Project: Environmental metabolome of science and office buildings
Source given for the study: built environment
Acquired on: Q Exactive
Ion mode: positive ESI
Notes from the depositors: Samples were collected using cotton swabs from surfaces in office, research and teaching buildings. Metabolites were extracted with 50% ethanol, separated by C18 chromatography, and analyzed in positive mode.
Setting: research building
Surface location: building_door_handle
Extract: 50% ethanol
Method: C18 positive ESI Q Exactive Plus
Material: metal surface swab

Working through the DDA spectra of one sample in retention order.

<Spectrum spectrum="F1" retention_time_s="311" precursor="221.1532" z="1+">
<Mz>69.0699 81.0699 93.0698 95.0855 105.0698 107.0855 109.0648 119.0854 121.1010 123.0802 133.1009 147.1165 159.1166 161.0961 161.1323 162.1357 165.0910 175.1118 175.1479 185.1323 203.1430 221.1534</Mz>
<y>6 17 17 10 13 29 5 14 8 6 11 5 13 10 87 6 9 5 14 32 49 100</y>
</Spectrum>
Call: Peaks explained: 203.1430 C14H19O+, 161.1323 C12H17+. C14H21O2+; most likely C14H20O2 as [M+H]+. No structure assigned.

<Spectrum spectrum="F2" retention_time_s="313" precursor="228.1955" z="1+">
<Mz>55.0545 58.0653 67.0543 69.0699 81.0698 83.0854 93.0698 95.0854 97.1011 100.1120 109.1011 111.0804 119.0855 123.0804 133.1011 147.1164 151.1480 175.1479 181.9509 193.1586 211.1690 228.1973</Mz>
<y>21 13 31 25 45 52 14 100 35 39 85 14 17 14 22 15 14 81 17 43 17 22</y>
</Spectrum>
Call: Fragment formulas: 109.1011 C8H13+, 95.0854 C7H11+. Ion formula C13H26NO2+; adduct and structure open. Class: Fatty Acyls.

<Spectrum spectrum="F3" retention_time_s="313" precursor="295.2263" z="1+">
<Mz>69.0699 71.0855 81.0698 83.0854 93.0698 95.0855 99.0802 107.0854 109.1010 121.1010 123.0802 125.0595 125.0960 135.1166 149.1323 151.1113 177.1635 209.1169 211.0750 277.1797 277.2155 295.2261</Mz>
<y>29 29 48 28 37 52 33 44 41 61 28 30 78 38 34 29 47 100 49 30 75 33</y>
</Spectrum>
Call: C18H31O3+; most likely C18H30O3 as [M+H]+. No structure assigned.

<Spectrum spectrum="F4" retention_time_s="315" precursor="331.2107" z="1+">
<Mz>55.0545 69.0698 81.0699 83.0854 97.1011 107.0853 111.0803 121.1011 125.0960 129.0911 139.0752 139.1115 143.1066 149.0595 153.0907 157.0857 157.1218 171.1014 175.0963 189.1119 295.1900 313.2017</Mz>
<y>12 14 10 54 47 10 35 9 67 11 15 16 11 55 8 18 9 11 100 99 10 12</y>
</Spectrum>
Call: C17H31O6+; most likely C17H30O6 as [M+H]+. No structure assigned.

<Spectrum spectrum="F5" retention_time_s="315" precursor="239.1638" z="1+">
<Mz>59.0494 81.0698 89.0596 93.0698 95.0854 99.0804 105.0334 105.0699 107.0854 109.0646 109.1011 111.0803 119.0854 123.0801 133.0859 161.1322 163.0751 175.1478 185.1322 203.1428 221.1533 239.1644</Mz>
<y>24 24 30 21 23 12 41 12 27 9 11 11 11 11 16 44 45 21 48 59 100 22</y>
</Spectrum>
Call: Fragments: 221.1533 C14H21O2+, 203.1428 C14H19O+. Ion formula C14H23O3+; adduct and structure open.

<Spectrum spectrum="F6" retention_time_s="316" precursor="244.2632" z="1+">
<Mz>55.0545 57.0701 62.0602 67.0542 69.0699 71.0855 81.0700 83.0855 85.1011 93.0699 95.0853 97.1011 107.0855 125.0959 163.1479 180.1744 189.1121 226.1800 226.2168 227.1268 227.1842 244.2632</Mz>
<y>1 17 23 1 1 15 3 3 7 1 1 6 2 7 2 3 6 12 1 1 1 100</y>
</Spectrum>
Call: C15H34NO+; most likely C15H33NO as [M+H]+. No structure assigned.
Structure candidates for C15H33NO [M+H]+, most likely first: 2-(tridecan-2-ylamino)ethanol, CCCCCCCCCCCC(C)NCCO (0.23); none of these (0.77)

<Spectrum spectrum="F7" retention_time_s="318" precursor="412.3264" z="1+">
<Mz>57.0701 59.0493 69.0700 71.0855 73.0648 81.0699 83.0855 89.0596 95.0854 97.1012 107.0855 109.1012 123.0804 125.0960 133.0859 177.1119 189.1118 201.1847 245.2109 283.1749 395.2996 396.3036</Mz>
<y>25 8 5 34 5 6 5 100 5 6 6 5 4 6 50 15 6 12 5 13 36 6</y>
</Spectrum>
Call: Fragments: 395.2996 C20H43O7+, 177.1119 C8H17O4+, 133.0859 C6H13O3+, 89.0596 C4H9O2+, 71.0855 C5H11+, 57.0701 C4H9+. C20H46NO7+; most likely C20H42O7 as [M+NH4]+. No structure assigned. Class: Organooxygen compounds.
Structure candidates for C20H42O7 [M+NH4]+, most likely first: CCCCCCCCOCCOCCOCCOCCOCCOCCO (0.38); none of these (0.62)

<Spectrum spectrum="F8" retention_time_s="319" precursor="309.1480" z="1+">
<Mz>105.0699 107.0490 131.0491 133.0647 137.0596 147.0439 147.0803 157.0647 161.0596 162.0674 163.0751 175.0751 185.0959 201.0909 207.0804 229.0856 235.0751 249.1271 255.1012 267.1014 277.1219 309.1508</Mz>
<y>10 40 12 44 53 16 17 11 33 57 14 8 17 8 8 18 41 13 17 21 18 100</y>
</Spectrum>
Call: Not annotated.

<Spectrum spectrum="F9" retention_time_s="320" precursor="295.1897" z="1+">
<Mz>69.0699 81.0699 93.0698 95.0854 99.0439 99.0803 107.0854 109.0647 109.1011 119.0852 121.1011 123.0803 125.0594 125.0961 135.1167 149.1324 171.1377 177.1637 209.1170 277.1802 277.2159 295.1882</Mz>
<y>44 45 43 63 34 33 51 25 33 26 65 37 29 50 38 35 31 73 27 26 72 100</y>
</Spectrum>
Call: Ion formula C17H27O4+; adduct and structure open.

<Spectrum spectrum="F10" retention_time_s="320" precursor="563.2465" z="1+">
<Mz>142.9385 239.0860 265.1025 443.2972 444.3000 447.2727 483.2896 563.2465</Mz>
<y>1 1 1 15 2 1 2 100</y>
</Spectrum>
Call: No confident match or formula.

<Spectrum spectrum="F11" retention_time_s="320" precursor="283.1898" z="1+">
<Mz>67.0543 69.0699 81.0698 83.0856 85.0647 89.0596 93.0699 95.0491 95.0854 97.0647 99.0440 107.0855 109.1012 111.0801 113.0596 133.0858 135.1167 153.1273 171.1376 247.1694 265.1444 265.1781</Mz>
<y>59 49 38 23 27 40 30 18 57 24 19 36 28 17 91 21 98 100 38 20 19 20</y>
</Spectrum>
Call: Ion formula C16H27O4+; adduct and structure open.

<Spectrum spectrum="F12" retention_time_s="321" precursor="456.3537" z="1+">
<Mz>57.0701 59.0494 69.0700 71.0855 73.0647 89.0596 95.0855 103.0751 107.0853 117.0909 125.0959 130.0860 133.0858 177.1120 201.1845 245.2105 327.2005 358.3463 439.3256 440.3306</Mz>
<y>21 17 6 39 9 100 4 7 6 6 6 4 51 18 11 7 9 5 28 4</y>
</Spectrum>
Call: C22H50NO8+; most likely C22H46O8 as [M+NH4]+. No structure assigned. Class: Organooxygen compounds.
Structure candidates for C22H46O8 [M+NH4]+, most likely first: CCCCCCCCOCCOCCOCCOCCOCCOCCOCCO (0.37); CCCCC(CC)COCCOCCOCCOCCOCCOCCOCCO (0.06); none of these (0.57)

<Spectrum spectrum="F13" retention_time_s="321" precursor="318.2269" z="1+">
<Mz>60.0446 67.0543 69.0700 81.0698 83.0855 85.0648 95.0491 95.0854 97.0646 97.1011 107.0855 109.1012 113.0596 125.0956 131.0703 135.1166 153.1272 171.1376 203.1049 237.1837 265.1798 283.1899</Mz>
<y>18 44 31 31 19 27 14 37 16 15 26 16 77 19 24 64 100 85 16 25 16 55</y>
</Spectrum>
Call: C16H32NO5+; most likely C16H28O5 as [M+NH4]+. No structure assigned.

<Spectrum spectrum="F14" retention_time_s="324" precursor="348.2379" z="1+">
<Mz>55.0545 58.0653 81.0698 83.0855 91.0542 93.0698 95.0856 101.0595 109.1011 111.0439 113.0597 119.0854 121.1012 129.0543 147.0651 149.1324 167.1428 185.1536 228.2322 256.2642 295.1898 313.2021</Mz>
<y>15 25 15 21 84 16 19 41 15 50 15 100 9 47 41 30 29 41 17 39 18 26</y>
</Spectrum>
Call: Main product ions: 119.0854 C9H11+, 111.0439 C6H7O2+, 91.0542 C7H7+. Ion formula C17H34NO6+; adduct and structure open. Class: Fatty Acyls.

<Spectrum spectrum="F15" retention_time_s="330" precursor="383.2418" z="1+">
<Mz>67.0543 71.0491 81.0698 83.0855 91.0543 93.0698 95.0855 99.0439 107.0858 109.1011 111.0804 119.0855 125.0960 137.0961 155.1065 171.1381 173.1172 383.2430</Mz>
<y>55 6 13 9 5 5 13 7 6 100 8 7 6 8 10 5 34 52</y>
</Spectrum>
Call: Best ion formula, uncertain: C21H35O6+. Another ion of the same compound would help confirm this.

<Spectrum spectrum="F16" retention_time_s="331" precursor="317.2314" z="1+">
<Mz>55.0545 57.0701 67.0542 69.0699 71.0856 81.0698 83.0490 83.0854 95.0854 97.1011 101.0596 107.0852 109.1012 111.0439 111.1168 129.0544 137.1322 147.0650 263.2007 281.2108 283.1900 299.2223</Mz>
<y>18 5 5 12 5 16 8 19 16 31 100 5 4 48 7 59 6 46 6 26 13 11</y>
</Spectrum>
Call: C17H33O5+; most likely C17H32O5 as [M+H]+. No structure assigned.

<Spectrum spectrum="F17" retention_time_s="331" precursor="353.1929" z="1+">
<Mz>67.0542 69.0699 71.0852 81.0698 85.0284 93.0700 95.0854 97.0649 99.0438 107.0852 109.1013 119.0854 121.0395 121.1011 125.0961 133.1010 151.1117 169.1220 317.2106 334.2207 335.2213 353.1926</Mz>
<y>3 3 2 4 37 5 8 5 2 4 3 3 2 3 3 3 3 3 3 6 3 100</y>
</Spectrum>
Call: Ion formula C17H30NaO6+; adduct and structure open. Another ion of the same compound would help confirm this.

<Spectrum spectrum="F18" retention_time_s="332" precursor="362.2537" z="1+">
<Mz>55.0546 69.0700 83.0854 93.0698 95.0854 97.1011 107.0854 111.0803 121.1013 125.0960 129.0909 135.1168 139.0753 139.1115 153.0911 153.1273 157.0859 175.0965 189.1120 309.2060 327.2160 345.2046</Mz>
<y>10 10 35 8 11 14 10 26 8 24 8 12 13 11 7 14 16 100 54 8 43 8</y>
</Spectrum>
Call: C18H36NO6+; most likely C18H32O6 as [M+NH4]+. No structure assigned.

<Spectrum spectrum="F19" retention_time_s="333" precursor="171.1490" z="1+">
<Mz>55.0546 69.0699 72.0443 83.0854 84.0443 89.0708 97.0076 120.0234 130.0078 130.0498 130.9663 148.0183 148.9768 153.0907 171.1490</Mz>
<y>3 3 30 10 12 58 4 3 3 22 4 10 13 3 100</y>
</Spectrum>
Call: C9H19N2O+; most likely C9H18N2O as [M+H]+. No structure assigned.
Structure candidates for C9H18N2O [M+H]+, most likely first: 3-Cyclohexyl-1,1-dimethylurea, CN(C)C(=O)NC1CCCCC1 (0.14); none of these (0.86)

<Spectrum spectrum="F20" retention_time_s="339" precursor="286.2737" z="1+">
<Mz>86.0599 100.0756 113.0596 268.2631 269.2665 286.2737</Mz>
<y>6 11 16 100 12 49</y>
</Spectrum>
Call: Assigned ions: 268.2631 C17H34NO+, 113.0596 C6H9O2+, 100.0756 C5H10NO+, 86.0599 C4H8NO+. C17H36NO2+; most likely C17H35NO2 as [M+H]+. No structure assigned.

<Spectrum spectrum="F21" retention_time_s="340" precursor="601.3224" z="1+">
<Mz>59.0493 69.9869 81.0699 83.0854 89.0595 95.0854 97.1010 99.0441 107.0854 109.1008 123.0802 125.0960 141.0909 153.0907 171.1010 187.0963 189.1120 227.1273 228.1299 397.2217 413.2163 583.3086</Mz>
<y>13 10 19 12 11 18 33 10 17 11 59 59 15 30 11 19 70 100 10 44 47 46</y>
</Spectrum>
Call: Fragment formulas: 227.1273 C12H19O4+, 189.1120 C9H17O4+, 125.0960 C8H13O+, 123.0802 C8H11O+. C30H49O12+; most likely C30H48O12 as [M+H]+. No structure assigned.

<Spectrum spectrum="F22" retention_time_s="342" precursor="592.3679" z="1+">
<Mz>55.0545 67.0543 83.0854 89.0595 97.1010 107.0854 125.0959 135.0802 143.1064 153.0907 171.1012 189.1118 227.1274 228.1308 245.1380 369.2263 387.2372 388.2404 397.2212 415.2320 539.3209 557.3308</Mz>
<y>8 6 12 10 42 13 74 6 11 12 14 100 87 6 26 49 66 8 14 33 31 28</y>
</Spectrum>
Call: C29H54NO11+; most likely C29H50O11 as [M+NH4]+. No structure assigned.

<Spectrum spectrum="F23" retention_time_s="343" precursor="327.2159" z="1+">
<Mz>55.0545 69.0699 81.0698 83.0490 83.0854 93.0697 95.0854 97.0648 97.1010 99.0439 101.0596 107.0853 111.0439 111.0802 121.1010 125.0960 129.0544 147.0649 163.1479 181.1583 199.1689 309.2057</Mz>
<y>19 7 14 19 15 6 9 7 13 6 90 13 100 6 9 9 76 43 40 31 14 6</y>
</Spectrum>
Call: Main product ions: 147.0649 C6H11O4+, 129.0544 C6H9O3+, 101.0596 C5H9O2+. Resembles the [M+H-H2O]+ spectrum of 3-hydroxylauroyl glutamic acid (CCCCCCCCCC(O)CC(=O)NC(CCC(=O)O)C(=O)O, m/z 328.2118); the precursor differs by +CH -N. Ion formula C18H31O5+. The scaffold is a hypothesis.

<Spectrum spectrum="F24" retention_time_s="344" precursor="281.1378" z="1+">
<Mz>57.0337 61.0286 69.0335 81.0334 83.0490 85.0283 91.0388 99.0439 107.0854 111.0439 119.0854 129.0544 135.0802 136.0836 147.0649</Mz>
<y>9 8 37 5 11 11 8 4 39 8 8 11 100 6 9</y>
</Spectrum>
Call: Ion formula C15H21O5+; adduct and structure open.
Structure candidates for C15H22O6 [M+H-H2O]+, most likely first: Cc1ccc(C2OC(CO)C(O)C(C(O)CO)O2)cc1C (0.27); Cc1ccc(C2OCC(O)C(C(O)C(O)CO)O2)cc1C (0.09); Cc1ccc(C2OCC(O)C(C(O)C(O)CO)O2)c(C)c1 (0.07); none of these (0.57)

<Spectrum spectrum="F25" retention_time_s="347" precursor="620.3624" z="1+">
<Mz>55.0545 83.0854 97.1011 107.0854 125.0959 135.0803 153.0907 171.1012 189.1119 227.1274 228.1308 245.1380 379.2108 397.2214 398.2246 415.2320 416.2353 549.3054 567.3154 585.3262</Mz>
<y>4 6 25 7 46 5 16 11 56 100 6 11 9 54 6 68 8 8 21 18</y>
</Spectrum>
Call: Best ion formula, uncertain: C30H54NO12+.
